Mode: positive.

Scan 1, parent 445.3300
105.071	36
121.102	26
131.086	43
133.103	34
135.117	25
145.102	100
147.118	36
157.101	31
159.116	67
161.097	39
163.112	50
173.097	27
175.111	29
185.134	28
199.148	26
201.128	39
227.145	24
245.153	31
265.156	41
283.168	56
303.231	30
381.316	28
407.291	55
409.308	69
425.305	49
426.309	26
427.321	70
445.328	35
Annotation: Composition C28H45O4+; not identified further. (p = 1.00). RT = 6.8 min.
Annotated peaks: 445.328: C28H45O4+ precursor | 427.321: C28H43O3+ (loss of H2O) | 381.316: C27H41O+ (loss of CH2O2 + H2O) | 245.153: C16H21O2+ | 227.145: C16H19O+ | 201.128: C14H17O+ | 199.148: C15H19+ | 185.134: C14H17+ | 175.111: C12H15O+ | 173.097: C12H13O+ | 163.112: C11H15O+ | 161.097: C11H13O+ | 157.101: C12H13+ | 147.118: C11H15+ | 145.102: C11H13+ | 135.117: C10H15+ | 131.086: C10H11+ | 121.102: C9H13+ | 105.071: C8H9+

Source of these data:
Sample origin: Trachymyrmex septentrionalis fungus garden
Instrument: maXis
Sample: method: C18 reversed phase, ESI positive, maXis Q-TOF; extract: dichloromethane:methanol 2:1; material: fungus garden
Study: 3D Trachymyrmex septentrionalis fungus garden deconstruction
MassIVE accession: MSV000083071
